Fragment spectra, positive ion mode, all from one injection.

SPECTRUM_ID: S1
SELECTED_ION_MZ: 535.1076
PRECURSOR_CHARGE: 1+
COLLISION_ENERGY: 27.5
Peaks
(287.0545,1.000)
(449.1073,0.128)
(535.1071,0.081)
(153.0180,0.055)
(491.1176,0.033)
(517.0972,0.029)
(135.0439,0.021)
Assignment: C24H23O14+; most likely C24H22O14 as [M+H]+. No structure assigned.
Peaks:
153.0180 = C7H5O4+
287.0545 = C15H11O6+
449.1073 = C21H21O11+ loss of C3H2O3
535.1071 = C24H23O14+ (precursor)

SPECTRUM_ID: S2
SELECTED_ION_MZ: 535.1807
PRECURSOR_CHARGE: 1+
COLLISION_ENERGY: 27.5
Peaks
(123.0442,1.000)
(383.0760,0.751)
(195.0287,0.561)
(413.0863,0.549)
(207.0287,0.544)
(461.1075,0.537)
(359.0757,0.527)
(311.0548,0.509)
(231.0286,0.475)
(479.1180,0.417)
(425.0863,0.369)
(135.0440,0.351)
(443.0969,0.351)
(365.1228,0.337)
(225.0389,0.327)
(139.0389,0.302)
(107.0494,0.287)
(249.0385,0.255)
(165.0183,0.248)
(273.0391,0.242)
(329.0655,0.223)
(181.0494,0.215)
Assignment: C26H31O12+; most likely C26H30O12 as [M+H]+. No structure assigned.
Ranked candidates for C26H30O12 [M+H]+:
CC(C)=CCc1c(O)c2c(c(C3OC(CO)C(O)C(O)C3O)c1O)OC(c1ccc(O)c(O)c1)C(O)C2=O (in silico), p=0.14
CC(C)=CCc1c(O)c(C2OC(CO)C(O)C(O)C2O)c(O)c2c1OC(c1ccc(O)c(O)c1)C(O)C2=O (in silico), p=0.06
none of these, p=0.80
Peaks:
107.0494 = C7H7O+
123.0442 = C7H7O2+
135.0440 = C8H7O2+
139.0389 = C7H7O3+
165.0183 = C8H5O4+
181.0494 = C9H9O4+
195.0287 = C9H7O5+
207.0287 = C10H7O5+
225.0389 = C10H9O6+
231.0286 = C12H7O5+
249.0385 = C12H9O6+
273.0391 = C14H9O6+
311.0548 = C17H11O6+
329.0655 = C17H13O7+
359.0757 = C18H15O8+
365.1228 = C18H21O8+
461.1075 = C22H21O11+ loss of C4H10O
479.1180 = C22H23O12+ loss of C4H8

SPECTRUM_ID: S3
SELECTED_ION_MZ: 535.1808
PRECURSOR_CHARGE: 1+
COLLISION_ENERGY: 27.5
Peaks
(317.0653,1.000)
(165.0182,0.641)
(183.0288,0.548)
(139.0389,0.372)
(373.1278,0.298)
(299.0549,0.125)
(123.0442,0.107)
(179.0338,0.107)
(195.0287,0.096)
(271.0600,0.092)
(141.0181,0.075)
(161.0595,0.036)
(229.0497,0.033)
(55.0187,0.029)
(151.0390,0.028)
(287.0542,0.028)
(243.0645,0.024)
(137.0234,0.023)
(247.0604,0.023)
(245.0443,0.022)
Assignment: Ion formula C26H31O12+; adduct and structure open.
Peaks:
123.0442 = C7H7O2+
139.0389 = C7H7O3+
141.0181 = C6H5O4+
165.0182 = C8H5O4+
179.0338 = C9H7O4+
183.0288 = C8H7O5+
195.0287 = C9H7O5+
271.0600 = C15H11O5+
299.0549 = C16H11O6+
317.0653 = C16H13O7+
373.1278 = C20H21O7+

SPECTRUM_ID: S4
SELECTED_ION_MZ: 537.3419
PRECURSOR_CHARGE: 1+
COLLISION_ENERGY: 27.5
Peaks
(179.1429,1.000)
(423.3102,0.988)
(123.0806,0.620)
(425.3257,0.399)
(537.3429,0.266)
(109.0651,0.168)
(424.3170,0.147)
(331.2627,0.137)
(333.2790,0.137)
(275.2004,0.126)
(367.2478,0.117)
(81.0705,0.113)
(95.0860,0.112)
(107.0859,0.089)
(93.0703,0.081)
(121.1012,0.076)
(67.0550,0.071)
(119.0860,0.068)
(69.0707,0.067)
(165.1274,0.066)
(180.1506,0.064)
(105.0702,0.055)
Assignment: Ion formula C30H49O8+; adduct and structure open.
Peaks:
67.0550 = C5H7+
69.0707 = C5H9+
81.0705 = C6H9+
93.0703 = C7H9+
95.0860 = C7H11+
105.0702 = C8H9+
107.0859 = C8H11+
109.0651 = C7H9O+
119.0860 = C9H11+
121.1012 = C9H13+
123.0806 = C8H11O+
165.1274 = C11H17O+
179.1429 = C12H19O+
275.2004 = C18H27O2+
331.2627 = C22H35O2+
333.2790 = C22H37O2+
367.2478 = C21H35O5+
423.3102 = C25H43O5+
425.3257 = C25H45O5+
537.3429 = C30H49O8+ (precursor)

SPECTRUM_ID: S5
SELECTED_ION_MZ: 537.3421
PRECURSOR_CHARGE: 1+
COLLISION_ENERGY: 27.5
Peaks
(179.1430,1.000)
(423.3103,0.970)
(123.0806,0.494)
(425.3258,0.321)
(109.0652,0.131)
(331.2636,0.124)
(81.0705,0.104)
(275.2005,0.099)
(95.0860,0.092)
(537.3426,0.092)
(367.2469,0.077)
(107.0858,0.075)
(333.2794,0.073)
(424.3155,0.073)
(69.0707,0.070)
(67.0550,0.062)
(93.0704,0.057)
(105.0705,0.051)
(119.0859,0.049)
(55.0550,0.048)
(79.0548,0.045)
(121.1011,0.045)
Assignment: Ion formula C30H49O8+; adduct and structure open.
Peaks:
55.0550 = C4H7+
67.0550 = C5H7+
69.0707 = C5H9+
79.0548 = C6H7+
81.0705 = C6H9+
93.0704 = C7H9+
95.0860 = C7H11+
105.0705 = C8H9+
107.0858 = C8H11+
109.0652 = C7H9O+
119.0859 = C9H11+
121.1011 = C9H13+
123.0806 = C8H11O+
179.1430 = C12H19O+
275.2005 = C18H27O2+
331.2636 = C22H35O2+
333.2794 = C22H37O2+
367.2469 = C21H35O5+
423.3103 = C25H43O5+
425.3258 = C25H45O5+
537.3426 = C30H49O8+ (precursor)

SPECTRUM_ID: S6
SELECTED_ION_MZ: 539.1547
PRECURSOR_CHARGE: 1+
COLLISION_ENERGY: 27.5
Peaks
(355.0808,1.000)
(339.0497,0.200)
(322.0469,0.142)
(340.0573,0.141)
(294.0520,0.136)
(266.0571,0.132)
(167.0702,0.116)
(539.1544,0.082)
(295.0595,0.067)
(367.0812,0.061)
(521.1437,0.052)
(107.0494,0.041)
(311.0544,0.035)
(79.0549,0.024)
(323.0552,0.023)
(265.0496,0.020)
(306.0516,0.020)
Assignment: Best ion formula, uncertain: C28H27O11+.
Peaks:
107.0494 = C7H7O+
167.0702 = C9H11O3+
266.0571 = C16H10O4+•
294.0520 = C17H10O5+•
295.0595 = C17H11O5+
322.0469 = C18H10O6+•
339.0497 = C18H11O7+
340.0573 = C18H12O7+•
355.0808 = C19H15O7+
367.0812 = C20H15O7+
521.1437 = C28H25O10+ loss of H2O
539.1544 = C28H27O11+ (precursor)

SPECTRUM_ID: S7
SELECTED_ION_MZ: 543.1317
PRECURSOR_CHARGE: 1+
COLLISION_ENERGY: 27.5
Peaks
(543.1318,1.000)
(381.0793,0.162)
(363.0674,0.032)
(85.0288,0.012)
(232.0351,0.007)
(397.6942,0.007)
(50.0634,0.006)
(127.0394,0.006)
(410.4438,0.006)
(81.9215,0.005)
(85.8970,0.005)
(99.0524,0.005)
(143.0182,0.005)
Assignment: C21H28NaO15+; most likely C21H28O15 as [M+Na]+. No structure assigned.
Peaks:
85.0288 = C4H5O2+
381.0793 = C15H18NaO10+
543.1318 = C21H28NaO15+ (precursor)

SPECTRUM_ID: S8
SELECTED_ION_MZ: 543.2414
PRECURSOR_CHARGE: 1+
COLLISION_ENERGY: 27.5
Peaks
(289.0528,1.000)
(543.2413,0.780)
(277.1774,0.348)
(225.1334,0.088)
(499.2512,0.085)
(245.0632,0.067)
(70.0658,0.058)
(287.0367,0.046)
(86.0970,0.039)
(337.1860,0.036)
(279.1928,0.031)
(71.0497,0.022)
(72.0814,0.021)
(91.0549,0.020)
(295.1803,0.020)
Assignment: C24H40NaO12+; most likely C24H40O12 as [M+Na]+. No structure assigned.
Peaks:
225.1334 = C9H21O6+
245.0632 = C8H14NaO7+
277.1774 = C15H26NaO3+
287.0367 = C9H12NaO9+
289.0528 = C9H14NaO9+
499.2512 = C23H40NaO10+ loss of CO2
543.2413 = C24H40NaO12+ (precursor)

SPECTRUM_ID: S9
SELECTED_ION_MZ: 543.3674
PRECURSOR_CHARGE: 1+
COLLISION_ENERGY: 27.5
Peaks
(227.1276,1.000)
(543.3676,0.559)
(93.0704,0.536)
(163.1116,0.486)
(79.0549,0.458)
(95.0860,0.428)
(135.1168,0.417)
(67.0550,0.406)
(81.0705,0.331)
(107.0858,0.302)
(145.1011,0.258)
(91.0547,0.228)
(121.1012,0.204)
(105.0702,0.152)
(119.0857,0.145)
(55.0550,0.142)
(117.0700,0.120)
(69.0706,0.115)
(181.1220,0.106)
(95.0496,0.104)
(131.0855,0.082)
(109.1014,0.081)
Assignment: Ion formula C33H51O6+; adduct and structure open.
Peaks:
55.0550 = C4H7+
67.0550 = C5H7+
69.0706 = C5H9+
79.0549 = C6H7+
81.0705 = C6H9+
91.0547 = C7H7+
93.0704 = C7H9+
95.0496 = C6H7O+
95.0860 = C7H11+
105.0702 = C8H9+
107.0858 = C8H11+
109.1014 = C8H13+
117.0700 = C9H9+
119.0857 = C9H11+
121.1012 = C9H13+
131.0855 = C10H11+
135.1168 = C10H15+
145.1011 = C11H13+
163.1116 = C11H15O+
181.1220 = C11H17O2+
227.1276 = C12H19O4+
543.3676 = C33H51O6+ (precursor)

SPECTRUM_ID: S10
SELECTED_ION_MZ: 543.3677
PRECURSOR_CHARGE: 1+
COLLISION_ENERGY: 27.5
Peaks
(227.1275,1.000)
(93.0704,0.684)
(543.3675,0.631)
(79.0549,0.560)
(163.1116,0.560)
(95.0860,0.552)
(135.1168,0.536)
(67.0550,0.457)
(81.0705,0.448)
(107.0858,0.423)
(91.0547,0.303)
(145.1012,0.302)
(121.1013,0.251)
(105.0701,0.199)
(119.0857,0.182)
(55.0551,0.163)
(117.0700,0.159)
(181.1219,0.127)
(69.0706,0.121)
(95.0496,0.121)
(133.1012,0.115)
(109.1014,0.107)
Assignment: Ion formula C33H51O6+; adduct and structure open.
Peaks:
55.0551 = C4H7+
67.0550 = C5H7+
69.0706 = C5H9+
79.0549 = C6H7+
81.0705 = C6H9+
91.0547 = C7H7+
93.0704 = C7H9+
95.0496 = C6H7O+
95.0860 = C7H11+
105.0701 = C8H9+
107.0858 = C8H11+
109.1014 = C8H13+
117.0700 = C9H9+
119.0857 = C9H11+
121.1013 = C9H13+
133.1012 = C10H13+
135.1168 = C10H15+
145.1012 = C11H13+
163.1116 = C11H15O+
181.1219 = C11H17O2+
227.1275 = C12H19O4+
543.3675 = C33H51O6+ (precursor)

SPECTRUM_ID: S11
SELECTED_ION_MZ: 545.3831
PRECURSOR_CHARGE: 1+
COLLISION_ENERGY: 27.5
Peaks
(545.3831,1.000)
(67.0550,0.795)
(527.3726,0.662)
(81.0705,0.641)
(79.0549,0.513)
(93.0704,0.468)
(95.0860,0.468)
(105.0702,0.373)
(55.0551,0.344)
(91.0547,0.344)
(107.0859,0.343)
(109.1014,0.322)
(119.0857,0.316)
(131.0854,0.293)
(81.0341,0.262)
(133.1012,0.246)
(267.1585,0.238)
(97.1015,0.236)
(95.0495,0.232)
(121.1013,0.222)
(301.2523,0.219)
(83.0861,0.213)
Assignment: Ion formula C33H53O6+; adduct and structure open.
Peaks:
55.0551 = C4H7+
67.0550 = C5H7+
79.0549 = C6H7+
81.0341 = C5H5O+
81.0705 = C6H9+
83.0861 = C6H11+
91.0547 = C7H7+
93.0704 = C7H9+
95.0495 = C6H7O+
95.0860 = C7H11+
97.1015 = C7H13+
105.0702 = C8H9+
107.0859 = C8H11+
109.1014 = C8H13+
119.0857 = C9H11+
121.1013 = C9H13+
131.0854 = C10H11+
133.1012 = C10H13+
267.1585 = C15H23O4+
301.2523 = C21H33O+
527.3726 = C33H51O5+ loss of H2O
545.3831 = C33H53O6+ (precursor)

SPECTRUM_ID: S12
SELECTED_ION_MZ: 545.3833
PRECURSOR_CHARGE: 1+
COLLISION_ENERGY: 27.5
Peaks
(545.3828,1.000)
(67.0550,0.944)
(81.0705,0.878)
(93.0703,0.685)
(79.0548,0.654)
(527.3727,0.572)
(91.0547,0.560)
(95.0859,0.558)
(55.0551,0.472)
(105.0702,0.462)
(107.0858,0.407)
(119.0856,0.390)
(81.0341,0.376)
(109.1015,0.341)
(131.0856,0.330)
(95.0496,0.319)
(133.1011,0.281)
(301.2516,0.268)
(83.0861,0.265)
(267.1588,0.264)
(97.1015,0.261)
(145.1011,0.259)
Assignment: Ion formula C33H53O6+; adduct and structure open.
Peaks:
55.0551 = C4H7+
67.0550 = C5H7+
79.0548 = C6H7+
81.0341 = C5H5O+
81.0705 = C6H9+
83.0861 = C6H11+
91.0547 = C7H7+
93.0703 = C7H9+
95.0496 = C6H7O+
95.0859 = C7H11+
97.1015 = C7H13+
105.0702 = C8H9+
107.0858 = C8H11+
109.1015 = C8H13+
119.0856 = C9H11+
131.0856 = C10H11+
133.1011 = C10H13+
145.1011 = C11H13+
267.1588 = C15H23O4+
527.3727 = C33H51O5+ loss of H2O
545.3828 = C33H53O6+ (precursor)

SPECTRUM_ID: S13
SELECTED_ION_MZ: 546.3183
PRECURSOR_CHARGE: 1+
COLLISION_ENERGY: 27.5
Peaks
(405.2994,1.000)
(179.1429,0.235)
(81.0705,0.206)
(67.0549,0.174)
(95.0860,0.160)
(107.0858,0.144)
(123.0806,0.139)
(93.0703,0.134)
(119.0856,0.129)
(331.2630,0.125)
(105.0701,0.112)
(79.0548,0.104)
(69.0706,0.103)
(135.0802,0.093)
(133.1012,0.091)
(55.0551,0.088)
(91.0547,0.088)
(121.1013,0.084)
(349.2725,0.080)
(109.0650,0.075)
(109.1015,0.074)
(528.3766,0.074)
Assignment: Ion formula C27H49NO8P+; adduct and structure open.
Peaks:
55.0551 = C4H7+
67.0549 = C5H7+
69.0706 = C5H9+
79.0548 = C6H7+
81.0705 = C6H9+
91.0547 = C7H7+
93.0703 = C7H9+
95.0860 = C7H11+
105.0701 = C8H9+
107.0858 = C8H11+
109.0650 = C7H9O+
109.1015 = C8H13+
119.0856 = C9H11+
121.1013 = C9H13+
123.0806 = C8H11O+
133.1012 = C10H13+
135.0802 = C9H11O+
179.1429 = C12H19O+
331.2630 = C22H35O2+
405.2994 = C25H41O4+

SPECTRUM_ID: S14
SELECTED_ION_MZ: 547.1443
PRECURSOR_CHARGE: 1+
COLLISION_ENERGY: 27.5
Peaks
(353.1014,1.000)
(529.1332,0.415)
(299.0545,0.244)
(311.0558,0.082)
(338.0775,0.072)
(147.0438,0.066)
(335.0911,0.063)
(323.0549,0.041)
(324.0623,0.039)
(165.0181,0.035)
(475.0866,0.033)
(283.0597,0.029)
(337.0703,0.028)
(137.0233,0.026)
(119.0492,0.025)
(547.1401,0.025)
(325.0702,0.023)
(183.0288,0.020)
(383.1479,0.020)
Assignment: C26H27O13+; most likely C26H26O13 as [M+H]+. No structure assigned.
Peaks:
147.0438 = C9H7O2+
299.0545 = C16H11O6+
311.0558 = C17H11O6+
323.0549 = C18H11O6+
335.0911 = C20H15O5+
353.1014 = C20H17O6+
529.1332 = C26H25O12+ loss of H2O
547.1401 = C26H27O13+ (precursor)

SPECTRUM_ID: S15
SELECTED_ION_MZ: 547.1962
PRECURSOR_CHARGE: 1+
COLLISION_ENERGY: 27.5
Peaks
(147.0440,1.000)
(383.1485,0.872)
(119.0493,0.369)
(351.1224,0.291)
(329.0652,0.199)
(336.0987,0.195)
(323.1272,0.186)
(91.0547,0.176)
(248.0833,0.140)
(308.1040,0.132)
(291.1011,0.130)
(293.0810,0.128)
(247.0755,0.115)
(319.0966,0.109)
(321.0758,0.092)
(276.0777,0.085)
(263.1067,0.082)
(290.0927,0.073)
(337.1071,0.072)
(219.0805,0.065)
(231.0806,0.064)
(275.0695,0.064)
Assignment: Ion formula C31H31O9+; adduct and structure open.
Peaks:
91.0547 = C7H7+
119.0493 = C8H7O+
147.0440 = C9H7O2+
219.0805 = C16H11O+
231.0806 = C17H11O+
247.0755 = C17H11O2+
248.0833 = C17H12O2+•
263.1067 = C18H15O2+
275.0695 = C18H11O3+
291.1011 = C19H15O3+
293.0810 = C18H13O4+
308.1040 = C19H16O4+•
319.0966 = C20H15O4+
321.0758 = C19H13O5+
323.1272 = C20H19O4+
329.0652 = C17H13O7+
336.0987 = C20H16O5+•
337.1071 = C20H17O5+
351.1224 = C21H19O5+
383.1485 = C22H23O6+

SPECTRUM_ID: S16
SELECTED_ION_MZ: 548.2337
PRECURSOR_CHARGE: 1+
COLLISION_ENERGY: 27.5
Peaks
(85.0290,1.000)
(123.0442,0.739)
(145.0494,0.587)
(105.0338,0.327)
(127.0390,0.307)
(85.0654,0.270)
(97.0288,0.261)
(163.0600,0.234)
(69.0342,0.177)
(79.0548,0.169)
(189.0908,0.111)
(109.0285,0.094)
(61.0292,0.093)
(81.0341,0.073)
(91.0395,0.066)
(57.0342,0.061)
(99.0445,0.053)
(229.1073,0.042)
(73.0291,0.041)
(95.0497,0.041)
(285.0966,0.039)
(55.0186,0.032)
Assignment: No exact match. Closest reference: Glucopyranoside, 2-hydroxy-4-(2-propen-1-yl)phenyl 6-O-beta-D-glucopyranosyl-, CC=Cc1ccc(OC2OC(COC3OC(CO)C(O)C(O)C3O)C(O)C(O)C2O)c(O)c1 ([M+NH4]+ 492.2076), shifted by +56.0262 (+C3H4O). (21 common, 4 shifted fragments) Ion C24H38NO13+, neutral C24H34O13. Treat the relationship as a lead only.
Peaks:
55.0186 = C3H3O+
57.0342 = C3H5O+
61.0292 = C2H5O2+
69.0342 = C4H5O+
73.0291 = C3H5O2+
79.0548 = C6H7+
81.0341 = C5H5O+
85.0290 = C4H5O2+
91.0395 = C3H7O3+
95.0497 = C6H7O+
97.0288 = C5H5O2+
99.0445 = C5H7O2+
105.0338 = C7H5O+
109.0285 = C6H5O2+
123.0442 = C7H7O2+
127.0390 = C6H7O3+
145.0494 = C6H9O4+
163.0600 = C6H11O5+
189.0908 = C12H13O2+

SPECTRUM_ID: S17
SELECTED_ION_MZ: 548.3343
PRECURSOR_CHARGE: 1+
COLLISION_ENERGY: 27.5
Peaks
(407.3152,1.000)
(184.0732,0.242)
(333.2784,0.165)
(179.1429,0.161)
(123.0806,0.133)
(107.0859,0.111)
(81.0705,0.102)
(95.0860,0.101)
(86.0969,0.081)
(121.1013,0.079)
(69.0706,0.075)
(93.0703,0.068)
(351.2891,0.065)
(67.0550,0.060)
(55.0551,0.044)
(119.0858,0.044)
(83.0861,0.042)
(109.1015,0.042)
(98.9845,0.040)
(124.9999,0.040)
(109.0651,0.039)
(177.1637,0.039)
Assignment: Ion formula C27H51NO8P+; adduct and structure open.
Peaks:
55.0551 = C4H7+
67.0550 = C5H7+
69.0706 = C5H9+
81.0705 = C6H9+
83.0861 = C6H11+
86.0969 = C5H12N+
93.0703 = C7H9+
95.0860 = C7H11+
98.9845 = H4O4P+
107.0859 = C8H11+
109.1015 = C8H13+
119.0858 = C9H11+
121.1013 = C9H13+
123.0806 = C8H11O+
124.9999 = C2H6O4P+
179.1429 = C12H19O+
184.0732 = C5H15NO4P+
333.2784 = C22H37O2+
351.2891 = C22H39O3+
407.3152 = C25H43O4+

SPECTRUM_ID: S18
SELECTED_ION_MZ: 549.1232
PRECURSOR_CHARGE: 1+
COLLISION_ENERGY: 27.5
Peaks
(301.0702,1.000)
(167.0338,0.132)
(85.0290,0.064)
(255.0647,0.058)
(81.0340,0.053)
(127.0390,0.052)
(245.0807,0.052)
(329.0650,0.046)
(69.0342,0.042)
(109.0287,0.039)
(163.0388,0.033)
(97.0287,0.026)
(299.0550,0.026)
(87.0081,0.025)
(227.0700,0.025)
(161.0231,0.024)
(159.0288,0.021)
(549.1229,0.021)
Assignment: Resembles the [M+H]+ spectrum of Quercetin 3-O-malonylglucoside (O=C(O)CC(=O)OCC1OC(Oc2c(-c3ccc(O)c(O)c3)oc3cc(O)cc(O)c3c2=O)C(O)C(O)C1O, m/z 551.1031); the precursor differs by +CH2 -O. (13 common, 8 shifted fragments) Formula C25H24O14, [M+H]+. The link is tentative.
Peaks:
69.0342 = C4H5O+
81.0340 = C5H5O+
85.0290 = C4H5O2+
87.0081 = C3H3O3+
97.0287 = C5H5O2+
109.0287 = C6H5O2+
127.0390 = C6H7O3+
159.0288 = C6H7O5+
163.0388 = C9H7O3+
227.0700 = C14H11O3+
245.0807 = C14H13O4+
255.0647 = C15H11O4+
301.0702 = C16H13O6+
549.1229 = C25H25O14+ (precursor)

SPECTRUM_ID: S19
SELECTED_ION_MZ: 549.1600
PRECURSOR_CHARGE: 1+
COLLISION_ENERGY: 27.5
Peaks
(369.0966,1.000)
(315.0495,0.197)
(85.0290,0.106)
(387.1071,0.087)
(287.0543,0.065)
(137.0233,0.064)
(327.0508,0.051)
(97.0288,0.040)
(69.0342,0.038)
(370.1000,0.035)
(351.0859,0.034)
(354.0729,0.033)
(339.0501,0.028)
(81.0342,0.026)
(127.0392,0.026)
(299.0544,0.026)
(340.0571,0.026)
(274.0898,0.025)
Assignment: C26H29O13+; most likely C26H28O13 as [M+H]+. No structure assigned. Likely class: Flavonoids.
Peaks:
85.0290 = C4H5O2+
97.0288 = C5H5O2+
137.0233 = C7H5O3+
287.0543 = C15H11O6+
315.0495 = C16H11O7+
327.0508 = C17H11O7+
369.0966 = C20H17O7+
387.1071 = C20H19O8+

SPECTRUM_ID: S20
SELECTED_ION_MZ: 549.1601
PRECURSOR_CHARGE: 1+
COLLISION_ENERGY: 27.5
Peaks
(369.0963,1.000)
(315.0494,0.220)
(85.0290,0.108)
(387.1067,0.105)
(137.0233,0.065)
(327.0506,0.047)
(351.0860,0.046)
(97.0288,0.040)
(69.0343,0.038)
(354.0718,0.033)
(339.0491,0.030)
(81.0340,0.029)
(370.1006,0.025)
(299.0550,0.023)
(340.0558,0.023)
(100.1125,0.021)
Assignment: C26H29O13+; most likely C26H28O13 as [M+H]+. No structure assigned.
Peaks:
85.0290 = C4H5O2+
97.0288 = C5H5O2+
137.0233 = C7H5O3+
315.0494 = C16H11O7+
327.0506 = C17H11O7+
351.0860 = C20H15O6+
369.0963 = C20H17O7+
387.1067 = C20H19O8+

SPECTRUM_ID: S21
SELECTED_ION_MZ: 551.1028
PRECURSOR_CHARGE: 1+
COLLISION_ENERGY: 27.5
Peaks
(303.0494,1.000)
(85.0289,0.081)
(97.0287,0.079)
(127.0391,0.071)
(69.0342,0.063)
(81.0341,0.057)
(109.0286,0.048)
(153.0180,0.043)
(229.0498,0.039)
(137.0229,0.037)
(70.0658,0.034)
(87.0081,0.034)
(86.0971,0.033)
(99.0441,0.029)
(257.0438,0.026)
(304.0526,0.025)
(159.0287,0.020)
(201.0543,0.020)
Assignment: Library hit: Quercetin 3-O-malonylglucoside; C24H22O15; [M+H]+; O=C(O)CC(=O)OCC1OC(Oc2c(-c3ccc(O)c(O)c3)oc3cc(O)cc(O)c3c2=O)C(O)C(O)C1O. Isomers are not excluded.
Peaks:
69.0342 = C4H5O+
81.0341 = C5H5O+
85.0289 = C4H5O2+
87.0081 = C3H3O3+
97.0287 = C5H5O2+
99.0441 = C5H7O2+
109.0286 = C6H5O2+
127.0391 = C6H7O3+
137.0229 = C7H5O3+
153.0180 = C7H5O4+
159.0287 = C6H7O5+
201.0543 = C12H9O3+
229.0498 = C13H9O4+
257.0438 = C14H9O5+
303.0494 = C15H11O7+

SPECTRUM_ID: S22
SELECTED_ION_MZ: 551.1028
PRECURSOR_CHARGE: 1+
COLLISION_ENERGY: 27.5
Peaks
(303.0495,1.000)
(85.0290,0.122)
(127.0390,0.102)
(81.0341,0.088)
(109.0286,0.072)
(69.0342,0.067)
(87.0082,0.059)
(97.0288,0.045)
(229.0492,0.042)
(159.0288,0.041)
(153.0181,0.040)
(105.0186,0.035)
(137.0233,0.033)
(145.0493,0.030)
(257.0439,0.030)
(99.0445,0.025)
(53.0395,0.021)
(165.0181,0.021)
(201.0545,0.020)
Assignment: C24H22O15, seen as [M+H]+. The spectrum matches Quercetin 3-O-malonylglucoside, Oc1cc(O)cc2oc(-c3ccc(O)c(O)c3)c(OC3OC(COC(=O)CC(=O)O)C(O)C(O)C3O)c(=O)c12 (MSI level 2). A positional isomer or stereoisomer could give the same spectrum.
Peaks:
53.0395 = C4H5+
69.0342 = C4H5O+
81.0341 = C5H5O+
85.0290 = C4H5O2+
87.0082 = C3H3O3+
97.0288 = C5H5O2+
99.0445 = C5H7O2+
105.0186 = C3H5O4+
109.0286 = C6H5O2+
127.0390 = C6H7O3+
137.0233 = C7H5O3+
145.0493 = C6H9O4+
153.0181 = C7H5O4+
159.0288 = C6H7O5+
165.0181 = C8H5O4+
201.0545 = C12H9O3+
229.0492 = C13H9O4+
257.0439 = C14H9O5+
303.0495 = C15H11O7+

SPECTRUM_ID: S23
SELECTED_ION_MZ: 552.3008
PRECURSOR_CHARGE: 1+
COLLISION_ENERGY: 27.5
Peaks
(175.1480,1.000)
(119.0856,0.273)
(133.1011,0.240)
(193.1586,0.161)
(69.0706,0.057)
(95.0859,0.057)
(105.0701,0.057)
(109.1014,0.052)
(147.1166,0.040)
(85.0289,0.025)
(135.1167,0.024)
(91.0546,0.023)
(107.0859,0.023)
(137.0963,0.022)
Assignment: C25H46NO12+; most likely C25H42O12 as [M+NH4]+. No structure assigned. Likely class: Prenol lipids.
Ranked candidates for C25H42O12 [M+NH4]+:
CC1=C(C=CC(C)OC2OC(CO)C(O)C(O)C2O)C(C)(C)CC(OC2OC(CO)C(O)C(O)C2O)C1, p=0.23
3-hydroxy-beta-ionol 3-[glucosyl-(1->6)-glucoside], CC1=C(C=CC(C)O)C(C)(C)CC(OC2OC(COC3OC(CO)C(O)C(O)C3O)C(O)C(O)C2O)C1, p=0.06
none of these, p=0.71
Peaks:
69.0706 = C5H9+
95.0859 = C7H11+
105.0701 = C8H9+
109.1014 = C8H13+
119.0856 = C9H11+
133.1011 = C10H13+
147.1166 = C11H15+
175.1480 = C13H19+
193.1586 = C13H21O+

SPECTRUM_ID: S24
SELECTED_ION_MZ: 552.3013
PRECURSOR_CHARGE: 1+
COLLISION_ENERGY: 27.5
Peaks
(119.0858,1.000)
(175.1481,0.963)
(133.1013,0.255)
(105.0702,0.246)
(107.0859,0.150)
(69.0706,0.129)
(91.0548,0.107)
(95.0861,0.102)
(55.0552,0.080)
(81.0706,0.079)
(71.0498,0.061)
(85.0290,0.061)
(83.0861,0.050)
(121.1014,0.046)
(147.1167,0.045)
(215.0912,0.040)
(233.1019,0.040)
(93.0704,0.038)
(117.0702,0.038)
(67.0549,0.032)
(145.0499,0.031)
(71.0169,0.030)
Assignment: C25H46NO12+; most likely C25H42O12 as [M+NH4]+. No structure assigned.
Ranked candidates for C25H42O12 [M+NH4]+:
CC1=C(C=CC(C)OC2OC(CO)C(O)C(O)C2O)C(C)(C)CC(OC2OC(CO)C(O)C(O)C2O)C1, p=0.17
3-hydroxy-beta-ionol 3-[glucosyl-(1->6)-glucoside], CC1=C(C=CC(C)O)C(C)(C)CC(OC2OC(COC3OC(CO)C(O)C(O)C3O)C(O)C(O)C2O)C1, p=0.09
none of these, p=0.74
Peaks:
55.0552 = C4H7+
69.0706 = C5H9+
71.0498 = C4H7O+
81.0706 = C6H9+
83.0861 = C6H11+
85.0290 = C4H5O2+
91.0548 = C7H7+
95.0861 = C7H11+
105.0702 = C8H9+
107.0859 = C8H11+
119.0858 = C9H11+
121.1014 = C9H13+
133.1013 = C10H13+
147.1167 = C11H15+
175.1481 = C13H19+
215.0912 = C10H15O5+
233.1019 = C10H17O6+

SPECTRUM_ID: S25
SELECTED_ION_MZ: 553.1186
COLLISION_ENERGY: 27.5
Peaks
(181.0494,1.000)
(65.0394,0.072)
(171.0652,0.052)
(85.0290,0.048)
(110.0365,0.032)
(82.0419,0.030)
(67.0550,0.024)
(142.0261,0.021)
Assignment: No confident match or formula.

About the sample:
Source given for the study: Cyperus rotundus
Mass spectrometer: Q Exactive
Dataset: Reference metabolome of Cyperus rotundus, several tissues, redundant spectra removed
